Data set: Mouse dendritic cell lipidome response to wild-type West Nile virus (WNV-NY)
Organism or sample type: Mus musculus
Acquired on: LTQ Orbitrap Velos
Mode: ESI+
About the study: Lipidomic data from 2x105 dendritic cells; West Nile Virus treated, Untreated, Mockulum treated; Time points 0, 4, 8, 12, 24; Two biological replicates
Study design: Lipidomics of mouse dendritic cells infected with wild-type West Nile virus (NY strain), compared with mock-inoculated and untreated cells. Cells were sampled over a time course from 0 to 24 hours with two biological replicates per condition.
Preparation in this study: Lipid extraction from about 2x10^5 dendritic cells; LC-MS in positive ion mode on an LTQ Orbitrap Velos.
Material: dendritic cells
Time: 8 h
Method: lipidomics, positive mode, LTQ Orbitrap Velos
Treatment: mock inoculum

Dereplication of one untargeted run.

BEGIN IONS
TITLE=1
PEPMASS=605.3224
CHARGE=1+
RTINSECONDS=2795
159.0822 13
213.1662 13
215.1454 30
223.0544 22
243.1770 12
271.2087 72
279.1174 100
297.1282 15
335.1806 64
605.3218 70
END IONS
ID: [M+H]+ of C33H50O6P2: Bis (2,4-di-tert-butylphenyl) pentaerythritol diphosphite, CC(C)(C)c1ccc(OP2OCC3(CO2)COP(Oc2ccc(C(C)(C)C)cc2C(C)(C)C)OC3)c(C(C)(C)C)c1, or an isomer much like it. Likely class: Benzene and substituted derivatives. Confidence 0.91.
Structure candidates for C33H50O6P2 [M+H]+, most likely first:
  41% Bis (2,4-di-tert-butylphenyl) pentaerythritol diphosphite, CC(C)(C)c1ccc(OP2OCC3(CO2)COP(Oc2ccc(C(C)(C)C)cc2C(C)(C)C)OC3)c(C(C)(C)C)c1
  59% something else
Assigned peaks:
  605.3218 = C33H51O6P2+ precursor
  271.2087 = C19H27O+
  243.1770 = C17H23O+
  215.1454 = C15H19O+
  213.1662 = C16H21+
  159.0822 = C11H11O+

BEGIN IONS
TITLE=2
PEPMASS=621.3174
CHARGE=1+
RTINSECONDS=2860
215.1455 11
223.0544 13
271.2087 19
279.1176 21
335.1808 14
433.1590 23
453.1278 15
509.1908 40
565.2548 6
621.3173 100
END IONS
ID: Likely formula C33H50O7P2 ([M+H]+, ion C33H51O7P2+). Confidence 0.96.
Structure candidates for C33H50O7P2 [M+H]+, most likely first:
  30% CC(C)(C)c1ccc(OP2OCC3(CO2)COP(=O)(Oc2ccc(C(C)(C)C)cc2C(C)(C)C)OC3)c(C(C)(C)C)c1
  4% CC(C)(C)c1ccc(OP2(=O)OCC3(CO2)COP(=O)(c2ccc(C(C)(C)C)cc2C(C)(C)C)OC3)c(C(C)(C)C)c1 (in silico)
  66% something else
Assigned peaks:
  621.3173 = C33H51O7P2+ precursor
  565.2548 = C29H43O7P2+
  509.1908 = C25H35O7P2+
  453.1278 = C21H27O7P2+
  433.1590 = C19H31O7P2+
  271.2087 = C19H27O+
  215.1455 = C15H19O+

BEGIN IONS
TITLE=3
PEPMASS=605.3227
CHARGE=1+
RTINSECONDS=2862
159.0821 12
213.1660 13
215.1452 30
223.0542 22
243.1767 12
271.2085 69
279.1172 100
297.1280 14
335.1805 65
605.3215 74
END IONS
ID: [M+H]+ of C33H50O6P2: Bis (2,4-di-tert-butylphenyl) pentaerythritol diphosphite, CC(C)(C)c1ccc(OP2OCC3(CO2)COP(Oc2ccc(C(C)(C)C)cc2C(C)(C)C)OC3)c(C(C)(C)C)c1, or an isomer much like it. Confidence 0.91.
Structure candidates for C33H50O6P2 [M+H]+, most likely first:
  41% Bis (2,4-di-tert-butylphenyl) pentaerythritol diphosphite, CC(C)(C)c1ccc(OP2OCC3(CO2)COP(Oc2ccc(C(C)(C)C)cc2C(C)(C)C)OC3)c(C(C)(C)C)c1
  59% something else
Assigned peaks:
  605.3215 = C33H51O6P2+ precursor
  271.2085 = C19H27O+
  243.1767 = C17H23O+
  215.1452 = C15H19O+
  213.1660 = C16H21+
  159.0821 = C11H11O+

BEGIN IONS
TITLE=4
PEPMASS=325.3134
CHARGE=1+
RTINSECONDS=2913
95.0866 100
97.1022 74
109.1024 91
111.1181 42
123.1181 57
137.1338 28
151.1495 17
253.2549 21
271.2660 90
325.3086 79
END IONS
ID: Composition C21H41O2+; not identified further. Confidence 0.94.
Structure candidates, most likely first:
  18% cyclobutyl heptadecanoate, CCCCCCCCCCCCCCCCC(=O)OC1CCC1 as [M+H]+
  3% CCCCCCCCCCCCCCCCC(=O)OC(C)C(C)O as [M+H-H2O]+
  79% something else
Assigned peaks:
  271.2660 = C17H35O2+
  253.2549 = C17H33O+
  151.1495 = C11H19+
  137.1338 = C10H17+
  123.1181 = C9H15+
  111.1181 = C8H15+
  109.1024 = C8H13+
  97.1022 = C7H13+
  95.0866 = C7H11+

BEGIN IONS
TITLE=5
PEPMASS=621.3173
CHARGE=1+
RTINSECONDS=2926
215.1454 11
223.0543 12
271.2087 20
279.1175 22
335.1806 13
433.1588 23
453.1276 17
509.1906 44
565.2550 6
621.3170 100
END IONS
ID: Likely formula C33H50O7P2 ([M+H]+, ion C33H51O7P2+). Likely class: Benzene and substituted derivatives. Confidence 0.96.
Structure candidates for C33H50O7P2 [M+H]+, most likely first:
  30% CC(C)(C)c1ccc(OP2OCC3(CO2)COP(=O)(Oc2ccc(C(C)(C)C)cc2C(C)(C)C)OC3)c(C(C)(C)C)c1
  4% CC(C)(C)c1ccc(OP2(=O)OCC3(CO2)COP(=O)(c2ccc(C(C)(C)C)cc2C(C)(C)C)OC3)c(C(C)(C)C)c1 (in silico)
  66% something else
Assigned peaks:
  621.3170 = C33H51O7P2+ precursor
  565.2550 = C29H43O7P2+
  509.1906 = C25H35O7P2+
  453.1276 = C21H27O7P2+
  433.1588 = C19H31O7P2+
  271.2087 = C19H27O+
  215.1454 = C15H19O+

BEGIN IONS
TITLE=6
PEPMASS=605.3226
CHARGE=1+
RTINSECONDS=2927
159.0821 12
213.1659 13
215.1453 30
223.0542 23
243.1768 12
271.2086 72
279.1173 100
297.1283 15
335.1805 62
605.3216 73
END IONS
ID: [M+H]+ of C33H50O6P2: Bis (2,4-di-tert-butylphenyl) pentaerythritol diphosphite, CC(C)(C)c1ccc(OP2OCC3(CO2)COP(Oc2ccc(C(C)(C)C)cc2C(C)(C)C)OC3)c(C(C)(C)C)c1, or an isomer much like it. Likely class: Benzene and substituted derivatives. Confidence 0.91.
Structure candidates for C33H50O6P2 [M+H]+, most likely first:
  41% Bis (2,4-di-tert-butylphenyl) pentaerythritol diphosphite, CC(C)(C)c1ccc(OP2OCC3(CO2)COP(Oc2ccc(C(C)(C)C)cc2C(C)(C)C)OC3)c(C(C)(C)C)c1
  59% something else
Assigned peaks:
  605.3216 = C33H51O6P2+ precursor
  271.2086 = C19H27O+
  243.1768 = C17H23O+
  215.1453 = C15H19O+
  213.1659 = C16H21+
  159.0821 = C11H11O+

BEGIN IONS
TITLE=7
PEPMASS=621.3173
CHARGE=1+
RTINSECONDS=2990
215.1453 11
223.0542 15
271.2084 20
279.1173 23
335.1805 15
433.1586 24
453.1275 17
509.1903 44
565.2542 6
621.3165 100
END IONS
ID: Likely formula C33H50O7P2 ([M+H]+, ion C33H51O7P2+). Likely class: Benzene and substituted derivatives. Confidence 0.96.
Structure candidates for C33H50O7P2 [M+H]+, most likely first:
  30% CC(C)(C)c1ccc(OP2OCC3(CO2)COP(=O)(Oc2ccc(C(C)(C)C)cc2C(C)(C)C)OC3)c(C(C)(C)C)c1
  4% CC(C)(C)c1ccc(OP2(=O)OCC3(CO2)COP(=O)(c2ccc(C(C)(C)C)cc2C(C)(C)C)OC3)c(C(C)(C)C)c1 (in silico)
  66% something else
Assigned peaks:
  621.3165 = C33H51O7P2+ precursor
  565.2542 = C29H43O7P2+
  509.1903 = C25H35O7P2+
  453.1275 = C21H27O7P2+
  433.1586 = C19H31O7P2+
  271.2084 = C19H27O+
  215.1453 = C15H19O+

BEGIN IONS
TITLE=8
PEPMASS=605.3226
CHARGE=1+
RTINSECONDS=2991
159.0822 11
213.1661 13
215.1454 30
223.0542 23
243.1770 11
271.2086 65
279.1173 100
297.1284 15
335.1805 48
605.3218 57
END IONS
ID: [M+H]+ of C33H50O6P2: Bis (2,4-di-tert-butylphenyl) pentaerythritol diphosphite, CC(C)(C)c1ccc(OP2OCC3(CO2)COP(Oc2ccc(C(C)(C)C)cc2C(C)(C)C)OC3)c(C(C)(C)C)c1, or an isomer much like it. Likely class: Benzene and substituted derivatives. Confidence 0.91.
Structure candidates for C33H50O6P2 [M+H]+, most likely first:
  41% Bis (2,4-di-tert-butylphenyl) pentaerythritol diphosphite, CC(C)(C)c1ccc(OP2OCC3(CO2)COP(Oc2ccc(C(C)(C)C)cc2C(C)(C)C)OC3)c(C(C)(C)C)c1
  59% something else
Assigned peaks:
  605.3218 = C33H51O6P2+ precursor
  271.2086 = C19H27O+
  243.1770 = C17H23O+
  223.0542 = C11H12O3P+
  215.1454 = C15H19O+
  213.1661 = C16H21+
  159.0822 = C11H11O+

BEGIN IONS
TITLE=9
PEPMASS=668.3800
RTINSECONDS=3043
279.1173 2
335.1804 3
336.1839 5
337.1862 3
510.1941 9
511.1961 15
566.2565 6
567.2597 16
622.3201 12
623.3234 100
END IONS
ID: Unknown.

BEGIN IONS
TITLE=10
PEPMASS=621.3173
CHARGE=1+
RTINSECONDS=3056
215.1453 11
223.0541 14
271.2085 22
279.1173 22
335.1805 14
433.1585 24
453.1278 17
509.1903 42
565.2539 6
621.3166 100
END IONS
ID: Likely formula C33H50O7P2 ([M+H]+, ion C33H51O7P2+). Likely class: Benzene and substituted derivatives. Confidence 0.96.
Structure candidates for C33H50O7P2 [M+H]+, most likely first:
  30% CC(C)(C)c1ccc(OP2OCC3(CO2)COP(=O)(Oc2ccc(C(C)(C)C)cc2C(C)(C)C)OC3)c(C(C)(C)C)c1
  4% CC(C)(C)c1ccc(OP2(=O)OCC3(CO2)COP(=O)(c2ccc(C(C)(C)C)cc2C(C)(C)C)OC3)c(C(C)(C)C)c1 (in silico)
  66% something else
Assigned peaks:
  621.3166 = C33H51O7P2+ precursor
  565.2539 = C29H43O7P2+
  509.1903 = C25H35O7P2+
  453.1278 = C21H27O7P2+
  433.1585 = C19H31O7P2+
  271.2085 = C19H27O+
  215.1453 = C15H19O+

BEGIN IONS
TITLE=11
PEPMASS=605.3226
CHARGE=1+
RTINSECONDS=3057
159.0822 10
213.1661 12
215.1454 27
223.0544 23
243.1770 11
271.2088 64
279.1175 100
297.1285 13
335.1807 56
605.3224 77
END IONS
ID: [M+H]+ of C33H50O6P2: Bis (2,4-di-tert-butylphenyl) pentaerythritol diphosphite, CC(C)(C)c1ccc(OP2OCC3(CO2)COP(Oc2ccc(C(C)(C)C)cc2C(C)(C)C)OC3)c(C(C)(C)C)c1, or an isomer much like it. Likely class: Benzene and substituted derivatives. Confidence 0.91.
Structure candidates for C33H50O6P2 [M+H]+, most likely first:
  41% Bis (2,4-di-tert-butylphenyl) pentaerythritol diphosphite, CC(C)(C)c1ccc(OP2OCC3(CO2)COP(Oc2ccc(C(C)(C)C)cc2C(C)(C)C)OC3)c(C(C)(C)C)c1
  59% something else
Assigned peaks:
  605.3224 = C33H51O6P2+ precursor
  271.2088 = C19H27O+
  243.1770 = C17H23O+
  215.1454 = C15H19O+
  213.1661 = C16H21+
  159.0822 = C11H11O+

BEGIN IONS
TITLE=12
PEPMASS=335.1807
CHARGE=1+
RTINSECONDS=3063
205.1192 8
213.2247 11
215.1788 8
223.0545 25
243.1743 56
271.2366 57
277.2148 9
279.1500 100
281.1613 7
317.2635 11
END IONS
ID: No confident match or formula.

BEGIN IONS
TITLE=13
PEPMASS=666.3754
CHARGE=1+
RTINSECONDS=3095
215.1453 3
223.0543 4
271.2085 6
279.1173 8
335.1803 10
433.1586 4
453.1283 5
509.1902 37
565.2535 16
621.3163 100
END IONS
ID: Unassigned.

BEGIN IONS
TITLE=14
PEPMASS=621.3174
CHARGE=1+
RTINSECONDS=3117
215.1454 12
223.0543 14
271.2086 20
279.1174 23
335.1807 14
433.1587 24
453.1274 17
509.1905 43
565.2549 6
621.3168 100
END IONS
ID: Likely formula C33H50O7P2 ([M+H]+, ion C33H51O7P2+). Confidence 0.96.
Structure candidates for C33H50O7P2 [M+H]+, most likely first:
  30% CC(C)(C)c1ccc(OP2OCC3(CO2)COP(=O)(Oc2ccc(C(C)(C)C)cc2C(C)(C)C)OC3)c(C(C)(C)C)c1
  4% CC(C)(C)c1ccc(OP2(=O)OCC3(CO2)COP(=O)(c2ccc(C(C)(C)C)cc2C(C)(C)C)OC3)c(C(C)(C)C)c1 (in silico)
  66% something else
Assigned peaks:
  621.3168 = C33H51O7P2+ precursor
  565.2549 = C29H43O7P2+
  509.1905 = C25H35O7P2+
  453.1274 = C21H27O7P2+
  433.1587 = C19H31O7P2+
  271.2086 = C19H27O+
  215.1454 = C15H19O+

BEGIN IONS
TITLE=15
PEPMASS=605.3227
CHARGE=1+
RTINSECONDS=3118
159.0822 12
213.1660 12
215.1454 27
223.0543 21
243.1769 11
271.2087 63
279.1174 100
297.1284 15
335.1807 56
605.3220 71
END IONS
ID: [M+H]+ of C33H50O6P2: Bis (2,4-di-tert-butylphenyl) pentaerythritol diphosphite, CC(C)(C)c1ccc(OP2OCC3(CO2)COP(Oc2ccc(C(C)(C)C)cc2C(C)(C)C)OC3)c(C(C)(C)C)c1, or an isomer much like it. Confidence 0.92.
Structure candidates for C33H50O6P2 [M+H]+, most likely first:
  41% Bis (2,4-di-tert-butylphenyl) pentaerythritol diphosphite, CC(C)(C)c1ccc(OP2OCC3(CO2)COP(Oc2ccc(C(C)(C)C)cc2C(C)(C)C)OC3)c(C(C)(C)C)c1
  59% something else
Assigned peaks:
  605.3220 = C33H51O6P2+ precursor
  271.2087 = C19H27O+
  243.1769 = C17H23O+
  215.1454 = C15H19O+
  213.1660 = C16H21+
  159.0822 = C11H11O+

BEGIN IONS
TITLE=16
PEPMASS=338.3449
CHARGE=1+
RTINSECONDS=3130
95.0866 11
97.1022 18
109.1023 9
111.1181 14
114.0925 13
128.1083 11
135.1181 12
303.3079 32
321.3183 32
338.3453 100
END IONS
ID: Likely formula C22H43NO ([M+H]+, ion C22H44NO+). Likely class: Fatty Acyls. Confidence 0.98.
Assigned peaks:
  338.3453 = C22H44NO+ precursor
  321.3183 = C22H41O+
  303.3079 = C22H39+
  135.1181 = C10H15+
  128.1083 = C7H14NO+
  114.0925 = C6H12NO+
  111.1181 = C8H15+
  109.1023 = C8H13+
  97.1022 = C7H13+
  95.0866 = C7H11+

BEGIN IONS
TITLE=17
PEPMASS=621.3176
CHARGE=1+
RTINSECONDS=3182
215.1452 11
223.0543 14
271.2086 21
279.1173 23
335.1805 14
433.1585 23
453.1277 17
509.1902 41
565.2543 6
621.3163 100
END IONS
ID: Likely formula C33H50O7P2 ([M+H]+, ion C33H51O7P2+). Likely class: Benzene and substituted derivatives. Confidence 0.96.
Structure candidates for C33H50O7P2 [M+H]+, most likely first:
  30% CC(C)(C)c1ccc(OP2OCC3(CO2)COP(=O)(Oc2ccc(C(C)(C)C)cc2C(C)(C)C)OC3)c(C(C)(C)C)c1
  4% CC(C)(C)c1ccc(OP2(=O)OCC3(CO2)COP(=O)(c2ccc(C(C)(C)C)cc2C(C)(C)C)OC3)c(C(C)(C)C)c1 (in silico)
  66% something else
Assigned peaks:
  621.3163 = C33H51O7P2+ precursor
  565.2543 = C29H43O7P2+
  509.1902 = C25H35O7P2+
  453.1277 = C21H27O7P2+
  433.1585 = C19H31O7P2+
  271.2086 = C19H27O+
  215.1452 = C15H19O+

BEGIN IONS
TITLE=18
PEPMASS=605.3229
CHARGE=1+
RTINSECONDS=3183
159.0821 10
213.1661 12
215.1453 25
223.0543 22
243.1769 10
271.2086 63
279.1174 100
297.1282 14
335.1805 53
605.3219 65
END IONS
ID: [M+H]+ of C33H50O6P2: Bis (2,4-di-tert-butylphenyl) pentaerythritol diphosphite, CC(C)(C)c1ccc(OP2OCC3(CO2)COP(Oc2ccc(C(C)(C)C)cc2C(C)(C)C)OC3)c(C(C)(C)C)c1, or an isomer much like it. Likely class: Benzene and substituted derivatives. Confidence 0.91.
Structure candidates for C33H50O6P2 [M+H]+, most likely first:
  41% Bis (2,4-di-tert-butylphenyl) pentaerythritol diphosphite, CC(C)(C)c1ccc(OP2OCC3(CO2)COP(Oc2ccc(C(C)(C)C)cc2C(C)(C)C)OC3)c(C(C)(C)C)c1
  59% something else
Assigned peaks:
  605.3219 = C33H51O6P2+ precursor
  271.2086 = C19H27O+
  243.1769 = C17H23O+
  223.0543 = C11H12O3P+
  215.1453 = C15H19O+
  213.1661 = C16H21+
  159.0821 = C11H11O+

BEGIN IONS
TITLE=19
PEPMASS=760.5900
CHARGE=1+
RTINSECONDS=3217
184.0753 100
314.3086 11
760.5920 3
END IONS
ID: Likely formula C42H82NO8P ([M+H]+, ion C42H83NO8P+). Likely class: Glycerophospholipids. Confidence 0.92.
Assigned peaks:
  760.5920 = C42H83NO8P+ precursor
  314.3086 = C19H40NO2+
  184.0753 = C5H15NO4P+

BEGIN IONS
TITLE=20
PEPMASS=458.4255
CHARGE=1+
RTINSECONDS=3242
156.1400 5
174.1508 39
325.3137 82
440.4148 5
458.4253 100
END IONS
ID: Likely formula C27H55NO4 ([M+H]+, ion C27H56NO4+). Likely class: Fatty Acyls. Confidence 0.94.
Structure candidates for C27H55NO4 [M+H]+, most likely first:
  10% CCCCCCCCCCCCCCCCCC(=O)OC(C)CN(CC(C)O)CC(C)O (in silico)
  90% something else
Assigned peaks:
  458.4253 = C27H56NO4+ precursor
  440.4148 = C27H54NO3+
  325.3137 = C21H41O2+
  174.1508 = C9H20NO2+
  156.1400 = C9H18NO+
